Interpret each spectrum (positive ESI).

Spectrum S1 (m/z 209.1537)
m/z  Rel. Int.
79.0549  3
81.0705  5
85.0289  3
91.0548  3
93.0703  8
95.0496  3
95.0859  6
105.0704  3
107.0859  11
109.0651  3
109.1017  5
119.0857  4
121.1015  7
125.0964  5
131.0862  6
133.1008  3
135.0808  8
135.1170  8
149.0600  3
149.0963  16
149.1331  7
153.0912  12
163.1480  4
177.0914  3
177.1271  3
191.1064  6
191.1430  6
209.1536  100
The ion is C13H21O2+. (p = 1.00). tR 9.6 min.
Peak formulas, by exact mass: m/z 209.1536 C13H21O2+ precursor; m/z 191.1430 C13H19O+ loss of H2O; m/z 177.1271 C12H17O+ loss of CH4O; m/z 163.1480 C12H19+ loss of CH2O2; m/z 153.0912 C9H13O2+ loss of C4H8; m/z 149.1331 C11H17+ loss of C2H4O2; m/z 149.0963 C10H13O+ loss of C3H8O; m/z 135.1170 C10H15+ loss of C3H6O2; m/z 135.0808 C9H11O+ loss of C4H10O; m/z 131.0862 C10H11+ loss of C3H10O2; m/z 125.0964 C8H13O+ loss of C5H8O; m/z 121.1015 C9H13+ loss of C4H8O2; m/z 119.0857 C9H11+ loss of C4H10O2; m/z 109.1017 C8H13+; m/z 109.0651 C7H9O+; m/z 107.0859 C8H11+; m/z 105.0704 C8H9+; m/z 95.0859 C7H11+; m/z 95.0496 C6H7O+; m/z 93.0703 C7H9+; m/z 91.0548 C7H7+; m/z 85.0289 C4H5O2+; m/z 81.0705 C6H9+; m/z 79.0549 C6H7+

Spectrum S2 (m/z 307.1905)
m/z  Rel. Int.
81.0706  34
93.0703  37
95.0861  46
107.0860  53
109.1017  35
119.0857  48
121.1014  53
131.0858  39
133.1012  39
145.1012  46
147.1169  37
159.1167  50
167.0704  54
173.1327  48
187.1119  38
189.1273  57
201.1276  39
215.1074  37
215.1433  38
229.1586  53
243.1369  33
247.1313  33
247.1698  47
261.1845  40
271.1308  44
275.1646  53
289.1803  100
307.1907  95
The ion is C18H27O4+. (p = 1.00). tR 9.6 min.
Peak formulas, by exact mass: m/z 307.1907 C18H27O4+ precursor; m/z 289.1803 C18H25O3+ loss of H2O; m/z 275.1646 C17H23O3+ loss of CH4O; m/z 247.1698 C16H23O2+ loss of C2H4O2; m/z 229.1586 C16H21O+ loss of C2H6O3; m/z 215.1433 C15H19O+ loss of C3H8O3; m/z 201.1276 C14H17O+; m/z 189.1273 C13H17O+; m/z 187.1119 C13H15O+; m/z 173.1327 C13H17+; m/z 167.0704 C9H11O3+; m/z 159.1167 C12H15+; m/z 147.1169 C11H15+; m/z 145.1012 C11H13+; m/z 131.0858 C10H11+; m/z 121.1014 C9H13+; m/z 119.0857 C9H11+; m/z 109.1017 C8H13+; m/z 107.0860 C8H11+; m/z 95.0861 C7H11+; m/z 93.0703 C7H9+; m/z 81.0706 C6H9+

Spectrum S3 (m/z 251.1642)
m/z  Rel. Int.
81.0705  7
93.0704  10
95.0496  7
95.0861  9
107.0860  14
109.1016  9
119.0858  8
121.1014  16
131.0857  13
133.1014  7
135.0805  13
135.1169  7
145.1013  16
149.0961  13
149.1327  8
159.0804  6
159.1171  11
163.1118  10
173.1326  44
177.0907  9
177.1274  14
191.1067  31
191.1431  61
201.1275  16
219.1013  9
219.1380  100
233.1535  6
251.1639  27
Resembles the [M+H]+ spectrum of Methyl jasmonate (CCC=CCC1C(=O)CCC1CC(=O)OC, m/z 225.1485); the precursor differs by +C2H2. Formula C15H22O3, [M+H]+. Reads as C2H2 more (two carbons and a double bond). The formula is firmer than the structure. tR 9.7 min.
Peak formulas, by exact mass: m/z 251.1639 C15H23O3+ precursor; m/z 233.1535 C15H21O2+ loss of H2O; m/z 219.1380 C14H19O2+ loss of CH4O; m/z 201.1275 C14H17O+ loss of CH6O2; m/z 191.1431 C13H19O+ loss of C2H4O2; m/z 191.1067 C12H15O2+ loss of C3H8O; m/z 177.1274 C12H17O+ loss of C3H6O2; m/z 177.0907 C11H13O2+ loss of C4H10O; m/z 173.1326 C13H17+ loss of C2H6O3; m/z 159.1171 C12H15+ loss of C3H8O3; m/z 149.1327 C11H17+; m/z 149.0961 C10H13O+; m/z 145.1013 C11H13+; m/z 135.1169 C10H15+; m/z 135.0805 C9H11O+; m/z 131.0857 C10H11+; m/z 121.1014 C9H13+; m/z 119.0858 C9H11+; m/z 109.1016 C8H13+; m/z 107.0860 C8H11+; m/z 95.0861 C7H11+; m/z 95.0496 C6H7O+; m/z 93.0704 C7H9+; m/z 81.0705 C6H9+

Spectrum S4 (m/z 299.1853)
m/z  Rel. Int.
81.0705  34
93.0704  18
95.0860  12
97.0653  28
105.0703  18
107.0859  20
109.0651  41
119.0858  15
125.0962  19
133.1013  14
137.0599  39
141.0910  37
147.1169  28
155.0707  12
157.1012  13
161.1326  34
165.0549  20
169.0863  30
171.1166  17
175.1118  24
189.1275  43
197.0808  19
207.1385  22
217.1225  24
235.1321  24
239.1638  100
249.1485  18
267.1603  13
The ion is C16H27O5+. (p = 1.00). tR 9.7 min.
Structure candidates for C16H26O5 [M+H]+, most likely first: Artemether, COC1OC2OC3(C)CCC4C(C)CCC(C1C)C24OO3: 0.16; COC(=O)CC=C(C)CC=CCC(C)C(O)CC(=O)OC: 0.03; other: 0.81
Peak formulas, by exact mass: m/z 267.1603 C15H23O4+ loss of CH4O; m/z 249.1485 C15H21O3+ loss of CH6O2; m/z 239.1638 C14H23O3+ loss of C2H4O2; m/z 217.1225 C14H17O2+ loss of C2H10O3; m/z 207.1385 C13H19O2+ loss of C3H8O3; m/z 197.0808 C10H13O4+; m/z 189.1275 C13H17O+; m/z 171.1166 C13H15+; m/z 169.0863 C9H13O3+; m/z 161.1326 C12H17+; m/z 157.1012 C12H13+; m/z 155.0707 C8H11O3+; m/z 147.1169 C11H15+; m/z 141.0910 C8H13O2+; m/z 137.0599 C8H9O2+; m/z 125.0962 C8H13O+; m/z 119.0858 C9H11+; m/z 109.0651 C7H9O+; m/z 107.0859 C8H11+; m/z 105.0703 C8H9+; m/z 97.0653 C6H9O+; m/z 95.0860 C7H11+; m/z 93.0704 C7H9+; m/z 81.0705 C6H9+

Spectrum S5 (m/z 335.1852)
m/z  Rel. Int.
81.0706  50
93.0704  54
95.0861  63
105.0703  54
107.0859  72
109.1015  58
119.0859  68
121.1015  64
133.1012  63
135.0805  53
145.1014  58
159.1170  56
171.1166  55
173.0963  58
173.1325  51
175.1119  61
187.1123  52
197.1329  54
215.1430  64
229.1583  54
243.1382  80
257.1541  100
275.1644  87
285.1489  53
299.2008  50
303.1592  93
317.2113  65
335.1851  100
The ion is C19H27O5+. (p = 1.00). tR 9.7 min.
Peak formulas, by exact mass: m/z 335.1851 C19H27O5+ precursor; m/z 303.1592 C18H23O4+ loss of CH4O; m/z 285.1489 C18H21O3+ loss of CH6O2; m/z 275.1644 C17H23O3+ loss of C2H4O2; m/z 257.1541 C17H21O2+ loss of C2H6O3; m/z 243.1382 C16H19O2+ loss of C3H8O3; m/z 229.1583 C16H21O+; m/z 215.1430 C15H19O+; m/z 197.1329 C15H17+; m/z 187.1123 C13H15O+; m/z 175.1119 C12H15O+; m/z 173.1325 C13H17+; m/z 173.0963 C12H13O+; m/z 171.1166 C13H15+; m/z 159.1170 C12H15+; m/z 145.1014 C11H13+; m/z 135.0805 C9H11O+; m/z 121.1015 C9H13+; m/z 119.0859 C9H11+; m/z 109.1015 C8H13+; m/z 107.0859 C8H11+; m/z 105.0703 C8H9+; m/z 95.0861 C7H11+; m/z 93.0704 C7H9+; m/z 81.0706 C6H9+

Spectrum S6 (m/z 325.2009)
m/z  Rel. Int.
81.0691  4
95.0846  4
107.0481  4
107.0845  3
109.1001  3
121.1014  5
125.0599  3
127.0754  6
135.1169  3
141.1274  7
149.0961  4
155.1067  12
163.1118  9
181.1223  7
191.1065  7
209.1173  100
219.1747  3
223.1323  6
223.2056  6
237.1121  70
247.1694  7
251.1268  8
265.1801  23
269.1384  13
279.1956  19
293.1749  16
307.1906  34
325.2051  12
The ion is C18H29O5+. (p = 0.97). tR 9.7 min.
Peak formulas, by exact mass: m/z 325.2051 C18H29O5+ precursor; m/z 307.1906 C18H27O4+ loss of H2O; m/z 293.1749 C17H25O4+ loss of CH4O; m/z 279.1956 C17H27O3+ loss of CH2O2; m/z 269.1384 C14H21O5+ loss of C4H8; m/z 265.1801 C16H25O3+ loss of C2H4O2; m/z 247.1694 C16H23O2+ loss of C2H6O3; m/z 237.1121 C13H17O4+ loss of C5H12O; m/z 223.2056 C15H27O+; m/z 209.1173 C12H17O3+; m/z 191.1065 C12H15O2+; m/z 181.1223 C11H17O2+; m/z 163.1118 C11H15O+; m/z 155.1067 C9H15O2+; m/z 141.1274 C9H17O+; m/z 127.0754 C7H11O2+; m/z 121.1014 C9H13+

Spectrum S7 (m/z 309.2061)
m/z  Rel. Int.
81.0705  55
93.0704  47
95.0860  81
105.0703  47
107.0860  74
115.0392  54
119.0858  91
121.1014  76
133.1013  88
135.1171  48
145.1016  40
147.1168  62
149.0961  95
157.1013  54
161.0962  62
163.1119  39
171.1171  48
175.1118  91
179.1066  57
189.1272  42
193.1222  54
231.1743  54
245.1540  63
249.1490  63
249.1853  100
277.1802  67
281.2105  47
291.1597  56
The ion is C18H29O4+. (p = 0.99). tR 9.8 min.
Peak formulas, by exact mass: m/z 277.1802 C17H25O3+ loss of CH4O; m/z 249.1853 C16H25O2+ loss of C2H4O2; m/z 249.1490 C15H21O3+ loss of C3H8O; m/z 245.1540 C16H21O2+ loss of C2H8O2; m/z 231.1743 C16H23O+ loss of C2H6O3; m/z 193.1222 C12H17O2+; m/z 189.1272 C13H17O+; m/z 179.1066 C11H15O2+; m/z 175.1118 C12H15O+; m/z 163.1119 C11H15O+; m/z 161.0962 C11H13O+; m/z 157.1013 C12H13+; m/z 149.0961 C10H13O+; m/z 147.1168 C11H15+; m/z 145.1016 C11H13+; m/z 135.1171 C10H15+; m/z 121.1014 C9H13+; m/z 119.0858 C9H11+; m/z 115.0392 C5H7O3+; m/z 107.0860 C8H11+; m/z 105.0703 C8H9+; m/z 95.0860 C7H11+; m/z 93.0704 C7H9+; m/z 81.0705 C6H9+

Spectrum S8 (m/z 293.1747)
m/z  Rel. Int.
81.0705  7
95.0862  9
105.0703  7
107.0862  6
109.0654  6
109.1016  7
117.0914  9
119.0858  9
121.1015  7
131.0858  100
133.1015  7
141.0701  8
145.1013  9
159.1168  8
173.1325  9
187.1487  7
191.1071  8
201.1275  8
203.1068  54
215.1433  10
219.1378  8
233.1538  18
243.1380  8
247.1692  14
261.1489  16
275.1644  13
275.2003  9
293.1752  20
The ion is C17H25O4+. (p = 1.00). tR 9.8 min.
Peak formulas, by exact mass: m/z 293.1752 C17H25O4+ precursor; m/z 275.1644 C17H23O3+ loss of H2O; m/z 261.1489 C16H21O3+ loss of CH4O; m/z 247.1692 C16H23O2+ loss of CH2O2; m/z 243.1380 C16H19O2+ loss of CH6O2; m/z 233.1538 C15H21O2+ loss of C2H4O2; m/z 219.1378 C14H19O2+ loss of C3H6O2; m/z 215.1433 C15H19O+ loss of C2H6O3; m/z 203.1068 C13H15O2+ loss of C4H10O2; m/z 201.1275 C14H17O+ loss of C3H8O3; m/z 191.1071 C12H15O2+; m/z 187.1487 C14H19+; m/z 173.1325 C13H17+; m/z 159.1168 C12H15+; m/z 145.1013 C11H13+; m/z 141.0701 C11H9+; m/z 131.0858 C10H11+; m/z 121.1015 C9H13+; m/z 119.0858 C9H11+; m/z 117.0914 C6H13O2+; m/z 109.1016 C8H13+; m/z 109.0654 C7H9O+; m/z 107.0862 C8H11+; m/z 105.0703 C8H9+; m/z 95.0862 C7H11+; m/z 81.0705 C6H9+

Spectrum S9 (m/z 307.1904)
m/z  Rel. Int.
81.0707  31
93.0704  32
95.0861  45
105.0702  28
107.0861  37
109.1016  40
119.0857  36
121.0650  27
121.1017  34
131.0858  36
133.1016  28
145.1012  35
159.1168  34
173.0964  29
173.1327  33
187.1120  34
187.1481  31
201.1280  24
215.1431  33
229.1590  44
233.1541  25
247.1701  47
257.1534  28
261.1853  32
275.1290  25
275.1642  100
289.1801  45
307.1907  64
The ion is C18H27O4+. (p = 1.00). tR 9.8 min.
Peak formulas, by exact mass: m/z 307.1907 C18H27O4+ precursor; m/z 289.1801 C18H25O3+ loss of H2O; m/z 275.1642 C17H23O3+ loss of CH4O; m/z 261.1853 C17H25O2+ loss of CH2O2; m/z 257.1534 C17H21O2+ loss of CH6O2; m/z 247.1701 C16H23O2+ loss of C2H4O2; m/z 233.1541 C15H21O2+ loss of C3H6O2; m/z 229.1590 C16H21O+ loss of C2H6O3; m/z 215.1431 C15H19O+ loss of C3H8O3; m/z 201.1280 C14H17O+; m/z 187.1481 C14H19+; m/z 187.1120 C13H15O+; m/z 173.1327 C13H17+; m/z 173.0964 C12H13O+; m/z 159.1168 C12H15+; m/z 145.1012 C11H13+; m/z 131.0858 C10H11+; m/z 121.1017 C9H13+; m/z 121.0650 C8H9O+; m/z 119.0857 C9H11+; m/z 109.1016 C8H13+; m/z 107.0861 C8H11+; m/z 105.0702 C8H9+; m/z 95.0861 C7H11+; m/z 93.0704 C7H9+; m/z 81.0707 C6H9+

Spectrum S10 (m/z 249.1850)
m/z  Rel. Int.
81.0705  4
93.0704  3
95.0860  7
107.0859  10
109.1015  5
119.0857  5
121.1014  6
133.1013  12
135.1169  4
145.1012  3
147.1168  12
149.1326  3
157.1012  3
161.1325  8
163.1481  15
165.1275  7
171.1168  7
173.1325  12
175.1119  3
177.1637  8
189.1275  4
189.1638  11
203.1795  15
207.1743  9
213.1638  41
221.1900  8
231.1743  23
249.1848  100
The ion is C16H25O2+. (p = 1.00). tR 9.9 min.
Peak formulas, by exact mass: m/z 249.1848 C16H25O2+ precursor; m/z 231.1743 C16H23O+ loss of H2O; m/z 221.1900 C15H25O+ loss of CO; m/z 213.1638 C16H21+ loss of 2 H2O; m/z 207.1743 C14H23O+ loss of C2H2O; m/z 203.1795 C15H23+ loss of CH2O2; m/z 189.1638 C14H21+ loss of C2H4O2; m/z 189.1275 C13H17O+ loss of C3H8O; m/z 177.1637 C13H21+ loss of C3H4O2; m/z 175.1119 C12H15O+ loss of C4H10O; m/z 173.1325 C13H17+ loss of C3H8O2; m/z 171.1168 C13H15+ loss of C3H10O2; m/z 165.1275 C11H17O+ loss of C5H8O; m/z 163.1481 C12H19+ loss of C4H6O2; m/z 161.1325 C12H17+ loss of C4H8O2; m/z 149.1326 C11H17+; m/z 147.1168 C11H15+; m/z 145.1012 C11H13+; m/z 135.1169 C10H15+; m/z 121.1014 C9H13+; m/z 119.0857 C9H11+; m/z 109.1015 C8H13+; m/z 107.0859 C8H11+; m/z 95.0860 C7H11+; m/z 93.0704 C7H9+; m/z 81.0705 C6H9+

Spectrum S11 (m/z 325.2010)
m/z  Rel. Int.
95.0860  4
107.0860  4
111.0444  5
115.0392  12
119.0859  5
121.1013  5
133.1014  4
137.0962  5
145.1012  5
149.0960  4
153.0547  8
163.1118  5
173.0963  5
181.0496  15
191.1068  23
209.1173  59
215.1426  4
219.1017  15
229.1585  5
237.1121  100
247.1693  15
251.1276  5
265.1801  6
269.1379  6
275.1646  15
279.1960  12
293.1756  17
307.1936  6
Tentative composition C18H29O5+. (p = 0.84). tR 9.9 min.
Peak formulas, by exact mass: m/z 293.1756 C17H25O4+ loss of CH4O; m/z 279.1960 C17H27O3+ loss of CH2O2; m/z 275.1646 C17H23O3+ loss of CH6O2; m/z 265.1801 C16H25O3+ loss of C2H4O2; m/z 251.1276 C14H19O4+ loss of C4H10O; m/z 247.1693 C16H23O2+ loss of C2H6O3; m/z 237.1121 C13H17O4+ loss of C5H12O; m/z 229.1585 C16H21O+ loss of C2H8O4; m/z 209.1173 C12H17O3+; m/z 191.1068 C12H15O2+; m/z 181.0496 C9H9O4+; m/z 173.0963 C12H13O+; m/z 163.1118 C11H15O+; m/z 153.0547 C8H9O3+; m/z 149.0960 C10H13O+; m/z 145.1012 C11H13+; m/z 137.0962 C9H13O+; m/z 121.1013 C9H13+; m/z 119.0859 C9H11+; m/z 115.0392 C5H7O3+; m/z 111.0444 C6H7O2+; m/z 107.0860 C8H11+; m/z 95.0860 C7H11+

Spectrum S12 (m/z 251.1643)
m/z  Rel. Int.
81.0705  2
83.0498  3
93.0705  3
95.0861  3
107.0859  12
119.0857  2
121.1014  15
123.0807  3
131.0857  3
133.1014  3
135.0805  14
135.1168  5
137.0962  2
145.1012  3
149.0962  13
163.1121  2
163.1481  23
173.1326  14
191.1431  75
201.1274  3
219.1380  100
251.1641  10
Likely formula C15H22O3 ([M+H]+, ion C15H23O3+). (p = 0.96). tR 9.9 min.
Peak formulas, by exact mass: m/z 251.1641 C15H23O3+ precursor; m/z 219.1380 C14H19O2+ loss of CH4O; m/z 191.1431 C13H19O+ loss of C2H4O2; m/z 173.1326 C13H17+ loss of C2H6O3; m/z 163.1481 C12H19+ loss of C3H4O3; m/z 149.0962 C10H13O+; m/z 135.1168 C10H15+; m/z 135.0805 C9H11O+; m/z 121.1014 C9H13+; m/z 107.0859 C8H11+

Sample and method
Source given for the study: environmental samples
Instrument: Q Exactive
Preparation in this study: Seawater dissolved organic matter extracted by solid-phase extraction on PPL cartridges; analysed by LC-MS on a Q Exactive.
Sample metadata: setting: California Current Ecosystem, open ocean; material: seawater dissolved organic matter; extract: solid-phase extraction, PPL cartridge
Data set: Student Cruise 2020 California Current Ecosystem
